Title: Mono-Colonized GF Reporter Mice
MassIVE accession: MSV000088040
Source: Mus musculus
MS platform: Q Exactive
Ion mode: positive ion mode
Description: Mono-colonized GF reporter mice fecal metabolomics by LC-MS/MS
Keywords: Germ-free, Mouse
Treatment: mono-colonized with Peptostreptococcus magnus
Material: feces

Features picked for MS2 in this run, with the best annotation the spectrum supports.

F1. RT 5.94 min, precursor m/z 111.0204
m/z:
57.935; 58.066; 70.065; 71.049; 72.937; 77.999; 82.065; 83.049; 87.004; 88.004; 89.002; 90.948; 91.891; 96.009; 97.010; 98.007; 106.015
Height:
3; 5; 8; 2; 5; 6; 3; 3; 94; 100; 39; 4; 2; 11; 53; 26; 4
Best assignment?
Not annotated.

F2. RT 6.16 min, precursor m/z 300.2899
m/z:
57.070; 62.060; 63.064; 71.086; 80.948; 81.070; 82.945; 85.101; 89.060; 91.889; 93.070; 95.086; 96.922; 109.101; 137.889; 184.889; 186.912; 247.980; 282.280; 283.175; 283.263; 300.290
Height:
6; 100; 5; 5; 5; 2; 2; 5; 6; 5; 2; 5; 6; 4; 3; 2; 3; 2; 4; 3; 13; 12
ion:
C4H9+; C2H8NO+; -; C5H11+; -; -; -; C6H13+; -; -; -; C7H11+; -; -; -; -; -; -; -; -; C18H35O2+ (NH3 lost); C18H38NO2+ (precursor)
Best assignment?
Level 3: NAE 16:0 | C18H37NO2 | [M+H]+. Branching and the place of the chain on the backbone are not determined.

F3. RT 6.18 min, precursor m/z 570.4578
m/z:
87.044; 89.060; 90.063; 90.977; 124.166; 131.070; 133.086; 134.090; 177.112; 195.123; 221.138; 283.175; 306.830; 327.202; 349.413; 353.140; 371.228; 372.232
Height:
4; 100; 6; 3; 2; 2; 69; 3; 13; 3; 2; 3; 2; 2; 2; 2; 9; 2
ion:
-; C4H9O2+; -; -; -; -; C6H13O3+; -; C8H17O4+; -; -; -; -; -; -; -; C16H35O9+ (C13H29N lost); -
Annotation?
Likely formula C29H60O9 ([M+NH4]+, ion C29H64NO9+). Likely class: Organooxygen compounds.
Candidates for C29H60O9 [M+NH4]+, with the chance of each: CCCCCCCCCCCC(C)OCCOCCOCCOCCOCCOCCOCCOCCO (0.26); CCCCCCCCCCCCCOCCOCCOCCOCCOCCOCCOCCOCCO (0.14); CCCCCCCCCCC(CC)OCCOCCOCCOCCOCCOCCOCCOCCO (in silico) (0.04); CCCCCCC(CCCCCC)OCCOCCOCCOCCOCCOCCOCCOCCO (in silico) (0.03); none of these (0.53)

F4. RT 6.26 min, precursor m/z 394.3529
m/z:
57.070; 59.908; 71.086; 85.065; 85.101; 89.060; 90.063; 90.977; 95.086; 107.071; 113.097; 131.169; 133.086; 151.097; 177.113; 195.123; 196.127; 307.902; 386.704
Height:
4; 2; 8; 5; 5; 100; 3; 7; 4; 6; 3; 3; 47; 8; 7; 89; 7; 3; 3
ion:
-; -; C5H11+; C5H9O+; C6H13+; -; -; -; C7H11+; C4H11O3+; -; -; -; C6H15O4+; -; C8H19O5+ (C13H29N lost); -; -; -
Identity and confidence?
Likely formula C21H44O5 ([M+NH4]+, ion C21H48NO5+). Likely class: Organooxygen compounds.
Candidates for C21H44O5 [M+NH4]+, with the chance of each: 2-[2-[2-(2-tridecoxyethoxy)ethoxy]ethoxy]ethanol, CCCCCCCCCCCCCOCCOCCOCCOCCO (0.13); 2-[2-[2-(2-tridecan-7-yloxyethoxy)ethoxy]ethoxy]ethanol, CCCCCCC(CCCCCC)OCCOCCOCCOCCO (0.06); CCCCCCCCCCCC(C)OCCOCCOCCOCCO (in silico) (0.04); none of these (0.77)

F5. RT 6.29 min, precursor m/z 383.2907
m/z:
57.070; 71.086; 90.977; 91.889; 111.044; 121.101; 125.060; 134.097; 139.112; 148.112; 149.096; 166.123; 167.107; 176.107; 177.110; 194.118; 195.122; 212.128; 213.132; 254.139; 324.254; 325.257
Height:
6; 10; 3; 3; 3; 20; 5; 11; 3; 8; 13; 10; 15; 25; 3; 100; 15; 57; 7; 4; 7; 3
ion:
C4H9+; C5H11+; -; -; -; C9H13+; C7H9O2+; C9H12N+; -; C10H14N+; C10H13O+; C10H16NO+; C10H15O2+; C11H14NO+; -; C11H16NO2+ (C10H23NO2 lost); -; C11H18NO3+ (C10H21NO lost); -; C13H20NO4+ (C8H19N lost); C19H34NO3+ (C2H5NO lost); -
Best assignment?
Likely formula C21H35NO4 ([M+NH4]+, ion C21H39N2O4+).

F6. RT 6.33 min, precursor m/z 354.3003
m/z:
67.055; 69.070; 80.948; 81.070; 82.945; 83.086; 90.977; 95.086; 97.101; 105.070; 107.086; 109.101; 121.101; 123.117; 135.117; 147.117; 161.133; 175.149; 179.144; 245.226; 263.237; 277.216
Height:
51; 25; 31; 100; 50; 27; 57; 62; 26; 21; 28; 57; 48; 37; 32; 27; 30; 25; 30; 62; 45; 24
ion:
C5H7+; C5H9+; -; C6H9+; -; C6H11+; -; C7H11+; C7H13+; C8H9+; C8H11+; C8H13+; C9H13+; C9H15+; C10H15+; C11H15+; C12H17+ (C9H23NO3 lost); C13H19+ (C8H21NO3 lost); C12H19O+ (C9H21NO2 lost); C18H29+ (C3H11NO3 lost); C18H31O+ (C3H9NO2 lost); C18H29O2+ (C3H11NO lost)
Which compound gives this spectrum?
Ion formula C21H40NO3+; adduct and structure open.

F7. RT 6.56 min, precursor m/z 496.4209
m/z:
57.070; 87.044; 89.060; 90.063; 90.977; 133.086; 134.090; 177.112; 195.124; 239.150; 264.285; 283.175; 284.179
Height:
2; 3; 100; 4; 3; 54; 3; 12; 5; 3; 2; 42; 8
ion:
-; -; -; -; -; -; -; -; C8H19O5+; -; -; C12H27O7+; -
Which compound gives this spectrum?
Likely formula C26H54O7 ([M+NH4]+, ion C26H58NO7+). Likely class: Organooxygen compounds.
Candidates for C26H54O7 [M+NH4]+, with the chance of each: 3,6,9,12,15,18-Hexaoxadotriacontan-1-ol, CCCCCCCCCCCCCCOCCOCCOCCOCCOCCOCCO (0.30); CCCCCCCCCCCCC(C)OCCOCCOCCOCCOCCOCCO (in silico) (0.07); none of these (0.63)

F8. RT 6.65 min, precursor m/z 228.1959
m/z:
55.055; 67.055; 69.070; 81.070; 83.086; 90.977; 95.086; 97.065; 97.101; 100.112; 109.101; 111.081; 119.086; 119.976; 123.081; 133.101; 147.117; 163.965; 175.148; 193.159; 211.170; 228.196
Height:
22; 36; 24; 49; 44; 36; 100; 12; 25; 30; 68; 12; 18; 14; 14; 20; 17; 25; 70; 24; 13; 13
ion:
C4H7+ (C9H19NO2 lost); C5H7+ (C8H19NO2 lost); C5H9+ (C8H17NO2 lost); C6H9+ (C7H17NO2 lost); C6H11+ (C7H15NO2 lost); -; C7H11+ (C6H15NO2 lost); C6H9O+ (C7H17NO lost); C7H13+ (C6H13NO2 lost); C6H14N+ (C7H12O2 lost); C8H13+ (C5H13NO2 lost); C7H11O+ (C6H15NO lost); C9H11+ (C4H15NO2 lost); -; C8H11O+ (C5H15NO lost); C10H13+ (C3H13NO2 lost); C11H15+ (C2H11NO2 lost); -; C13H19+ (2 H2O + NH3 lost); C13H21O+ (H2O + NH3 lost); C13H23O2+ (NH3 lost); C13H26NO2+ (precursor)
Which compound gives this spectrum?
Ion formula C13H26NO2+; adduct and structure open. Likely class: Fatty Acyls.

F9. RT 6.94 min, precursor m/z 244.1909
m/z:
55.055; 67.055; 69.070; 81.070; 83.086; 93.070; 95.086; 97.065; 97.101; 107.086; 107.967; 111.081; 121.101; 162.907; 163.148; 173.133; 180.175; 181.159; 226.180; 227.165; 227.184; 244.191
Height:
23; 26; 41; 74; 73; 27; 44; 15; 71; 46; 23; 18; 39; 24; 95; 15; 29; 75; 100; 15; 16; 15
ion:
C4H7+ (C9H19NO3 lost); C5H7+ (C8H19NO3 lost); C5H9+ (C8H17NO3 lost); C6H9+ (C7H17NO3 lost); C6H11+ (C7H15NO3 lost); C7H9+ (C6H17NO3 lost); C7H11+ (C6H15NO3 lost); C6H9O+ (C7H17NO2 lost); C7H13+ (C6H13NO3 lost); C8H11+ (C5H15NO3 lost); -; C7H11O+ (C6H15NO2 lost); C9H13+ (C4H13NO3 lost); -; C12H19+ (CH7NO3 lost); C13H17+ (H9NO3 lost); C12H22N+ (CH2O2 + H2O lost); C12H21O+ (CH5NO2 lost); C13H24NO2+ (H2O lost); C13H23O3+ (NH3 lost); -; C13H26NO3+ (precursor)
What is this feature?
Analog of Brassylic acid (O=C(O)CCCCCCCCCCCC(=O)O); mass difference -0.9840, +HN -O. So [M+H]+ of C13H25NO3. Most simply O replaced by NH (such as acid to amide), position undetermined. The scaffold is a hypothesis.

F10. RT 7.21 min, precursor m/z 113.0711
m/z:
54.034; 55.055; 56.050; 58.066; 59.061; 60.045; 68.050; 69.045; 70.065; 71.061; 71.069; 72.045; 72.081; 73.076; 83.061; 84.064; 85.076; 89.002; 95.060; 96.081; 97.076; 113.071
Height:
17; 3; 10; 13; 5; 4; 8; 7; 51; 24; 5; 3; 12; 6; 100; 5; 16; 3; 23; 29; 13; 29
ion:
C3H4N+ (C2H5NO lost); -; C3H6N+ (C2H3NO lost); C3H8N+ (C2HNO lost); C2H7N2+ (C3H2O lost); -; C4H6N+ (CH3NO lost); C3H5N2+ (C2H4O lost); C4H8N+ (HNCO lost); C3H7N2+ (C2H2O lost); -; -; -; -; C4H7N2+ (CH2O lost); -; C4H9N2+ (CO lost); -; C5H7N2+ (H2O lost); -; -; C5H9N2O+ (precursor)
Identity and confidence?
Likely formula C5H8N2O ([M+H]+, ion C5H9N2O+).

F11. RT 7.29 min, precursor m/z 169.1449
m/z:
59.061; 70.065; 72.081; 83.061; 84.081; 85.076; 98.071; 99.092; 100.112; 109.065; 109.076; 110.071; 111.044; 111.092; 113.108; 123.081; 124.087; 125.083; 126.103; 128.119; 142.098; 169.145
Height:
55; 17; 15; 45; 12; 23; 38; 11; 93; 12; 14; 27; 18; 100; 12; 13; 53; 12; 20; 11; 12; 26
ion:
C2H7N2+ (C6H10N2 lost); C4H8N+ (C4H9N3 lost); C4H10N+ (C4H7N3 lost); C4H7N2+ (C4H10N2 lost); C5H10N+ (C3H7N3 lost); C4H9N2+ (C4H8N2 lost); C4H8N3+ (C4H9N lost); C5H11N2+ (C3H6N2 lost); C6H14N+ (C2H3N3 lost); -; C6H9N2+ (C2H8N2 lost); C5H8N3+ (C3H9N lost); -; C6H11N2+ (C2H6N2 lost); C6H13N2+ (C2H4N2 lost); -; C6H10N3+ (C2H7N lost); C5H9N4+ (C3H8 lost); C6H12N3+ (C2H5N lost); C6H14N3+ (C2H3N lost); -; C8H17N4+ (precursor)
Best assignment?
Likely formula C8H16N4 ([M+H]+, ion C8H17N4+).

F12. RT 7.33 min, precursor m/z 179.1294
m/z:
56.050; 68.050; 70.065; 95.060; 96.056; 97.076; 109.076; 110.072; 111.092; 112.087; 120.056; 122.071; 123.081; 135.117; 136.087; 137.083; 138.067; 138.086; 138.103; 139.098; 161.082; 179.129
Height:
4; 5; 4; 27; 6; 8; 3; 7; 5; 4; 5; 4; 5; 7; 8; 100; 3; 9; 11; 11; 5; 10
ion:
-; C4H6N+ (C5H9N3 lost); -; C5H7N2+ (C4H8N2 lost); C4H6N3+ (C5H9N lost); C5H9N2+ (C4H6N2 lost); -; C5H8N3+ (C4H7N lost); C6H11N2+ (C3H4N2 lost); C5H10N3+ (C4H5N lost); C6H6N3+ (C3H9N lost); C6H8N3+ (C3H7N lost); -; -; C7H10N3+ (C2H5N lost); C6H9N4+ (C3H6 lost); -; -; C7H12N3+ (C2H3N lost); C6H11N4+ (C3H4 lost); -; C9H15N4+ (precursor)
What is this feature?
Ion formula C9H15N4+; adduct and structure open.

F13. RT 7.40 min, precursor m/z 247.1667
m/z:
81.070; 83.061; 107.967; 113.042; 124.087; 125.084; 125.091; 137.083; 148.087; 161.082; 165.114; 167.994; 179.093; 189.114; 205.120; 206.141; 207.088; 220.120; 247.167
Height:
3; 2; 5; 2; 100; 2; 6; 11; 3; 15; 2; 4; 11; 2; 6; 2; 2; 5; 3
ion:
-; -; -; -; C6H10N3+ (C6H9N3 lost); -; -; C6H9N4+ (C6H10N2 lost); -; C8H9N4+ (C4H10N2 lost); -; -; -; -; C9H13N6+ (C3H6 lost); -; -; -; C12H19N6+ (precursor)
What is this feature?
Ion formula C12H19N6+; adduct and structure open.

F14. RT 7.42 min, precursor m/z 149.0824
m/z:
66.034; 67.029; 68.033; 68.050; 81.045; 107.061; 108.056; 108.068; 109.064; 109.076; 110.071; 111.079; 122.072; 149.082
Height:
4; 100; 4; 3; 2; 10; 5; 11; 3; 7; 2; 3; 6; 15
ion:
C4H4N+ (C3H5N3 lost); C3H3N2+ (C4H6N2 lost); -; -; -; C6H7N2+ (CH2N2 lost); C5H6N3+ (C2H3N lost); C6H8N2+•; -; C6H9N2+ (CN2 lost); -; -; C6H8N3+ (HCN lost); C7H9N4+ (precursor)
Which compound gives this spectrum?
Ion formula C7H9N4+; adduct and structure open.

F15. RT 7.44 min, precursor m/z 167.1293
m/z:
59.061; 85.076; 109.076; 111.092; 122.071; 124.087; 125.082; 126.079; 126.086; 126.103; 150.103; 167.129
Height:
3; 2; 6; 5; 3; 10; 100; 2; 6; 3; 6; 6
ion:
-; -; C6H9N2+ (C2H6N2 lost); C6H11N2+ (C2H4N2 lost); -; C6H10N3+ (C2H5N lost); C5H9N4+ (C3H6 lost); -; -; -; C8H12N3+ (NH3 lost); C8H15N4+ (precursor)
Which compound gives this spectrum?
Ion formula C8H15N4+; adduct and structure open.

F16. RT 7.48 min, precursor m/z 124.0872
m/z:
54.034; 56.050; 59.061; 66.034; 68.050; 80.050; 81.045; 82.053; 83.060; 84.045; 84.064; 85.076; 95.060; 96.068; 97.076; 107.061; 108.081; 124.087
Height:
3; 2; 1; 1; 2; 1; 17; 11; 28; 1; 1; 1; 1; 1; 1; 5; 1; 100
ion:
C3H4N+ (C3H6N2 lost); C3H6N+ (C3H4N2 lost); -; -; C4H6N+ (C2H4N2 lost); -; C4H5N2+ (C2H5N lost); -; C4H7N2+ (C2H3N lost); -; -; -; C5H7N2+ (CH3N lost); -; C5H9N2+ (HCN lost); C6H7N2+ (NH3 lost); -; C6H10N3+ (precursor)
Best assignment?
Ion formula C6H10N3+; adduct and structure open.

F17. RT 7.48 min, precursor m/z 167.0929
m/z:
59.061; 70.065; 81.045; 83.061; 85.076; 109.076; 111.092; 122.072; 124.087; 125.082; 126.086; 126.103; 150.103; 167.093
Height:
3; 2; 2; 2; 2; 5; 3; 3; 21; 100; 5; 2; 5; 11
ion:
-; -; -; -; -; C6H9N2+ (CH2N2O lost); -; -; C6H10N3+ (HNCO lost); C5H9N4+ (C2H2O lost); -; -; -; C7H11N4O+ (precursor)
Which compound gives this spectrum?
Likely formula C7H10N4O ([M+H]+, ion C7H11N4O+). Likely class: Organonitrogen compounds.
Candidates for C7H10N4O [M+H]+, with the chance of each: CC(=O)Nc1nc(C)nc(C)n1 (in silico) (0.06); CC(=O)Nc1nnc(C)c(C)n1 (in silico) (0.05); N-[6-(methylamino)pyrimidin-4-yl]acetamide, CNc1cc(NC(C)=O)ncn1 (0.04); none of these (0.85)

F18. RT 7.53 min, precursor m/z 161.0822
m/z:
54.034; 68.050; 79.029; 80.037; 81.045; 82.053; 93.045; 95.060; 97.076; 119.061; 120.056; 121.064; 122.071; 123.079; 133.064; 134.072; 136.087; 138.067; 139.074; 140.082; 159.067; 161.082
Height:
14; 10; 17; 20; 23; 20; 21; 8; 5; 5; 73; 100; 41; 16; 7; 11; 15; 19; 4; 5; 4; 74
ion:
C3H4N+ (C5H5N3 lost); C4H6N+ (C4H3N3 lost); C4H3N2+ (C4H6N2 lost); C4H4N2+•; C4H5N2+ (C4H4N2 lost); -; C5H5N2+ (C3H4N2 lost); C5H7N2+ (C3H2N2 lost); -; C7H7N2+ (CH2N2 lost); C6H6N3+ (C2H3N lost); C6H7N3+•; C6H8N3+ (C2HN lost); -; -; C7H8N3+ (HCN lost); -; -; -; -; -; C8H9N4+ (precursor)
What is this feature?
Ion formula C8H9N4+; adduct and structure open.

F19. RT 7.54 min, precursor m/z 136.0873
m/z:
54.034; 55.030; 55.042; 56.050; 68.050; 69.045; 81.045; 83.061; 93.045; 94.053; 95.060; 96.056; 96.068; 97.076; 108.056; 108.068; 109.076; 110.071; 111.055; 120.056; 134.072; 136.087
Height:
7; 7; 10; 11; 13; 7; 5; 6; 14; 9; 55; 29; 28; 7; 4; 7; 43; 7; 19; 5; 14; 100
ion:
C3H4N+ (C4H6N2 lost); C2H3N2+ (C5H7N lost); -; C3H6N+ (C4H4N2 lost); C4H6N+ (C3H4N2 lost); C3H5N2+ (C4H5N lost); C4H5N2+ (C3H5N lost); C4H7N2+ (C3H3N lost); C5H5N2+ (C2H5N lost); C5H6N2+•; C5H7N2+ (C2H3N lost); C4H6N3+ (C3H4 lost); -; C5H9N2+ (C2HN lost); C5H6N3+ (C2H4 lost); C6H8N2+•; C6H9N2+ (HCN lost); C5H8N3+ (C2H2 lost); -; C6H6N3+ (CH4 lost); -; C7H10N3+ (precursor)
Best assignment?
Ion formula C7H10N3+; adduct and structure open.

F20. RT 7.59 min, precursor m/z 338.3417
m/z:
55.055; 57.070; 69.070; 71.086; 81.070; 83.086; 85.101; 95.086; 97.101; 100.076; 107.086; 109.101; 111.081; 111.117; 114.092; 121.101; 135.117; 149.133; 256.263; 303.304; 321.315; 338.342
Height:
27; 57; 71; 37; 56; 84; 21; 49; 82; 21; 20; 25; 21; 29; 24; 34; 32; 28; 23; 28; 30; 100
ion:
C4H7+; C4H9+; C5H9+; C5H11+; C6H9+; C6H11+; C6H13+; C7H11+; C7H13+; C5H10NO+; C8H11+; C8H13+; C7H11O+; C8H15+; C6H12NO+; C9H13+; C10H15+; C11H17+ (C11H27NO lost); -; C22H39+ (H2O + NH3 lost); C22H41O+ (NH3 lost); C22H44NO+ (precursor)
Annotation?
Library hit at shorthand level: FA 22:1 amide | C22H43NO | [M+H]+. The chain is known only by its carbons and double bonds. Compound class: fatty acid amide.
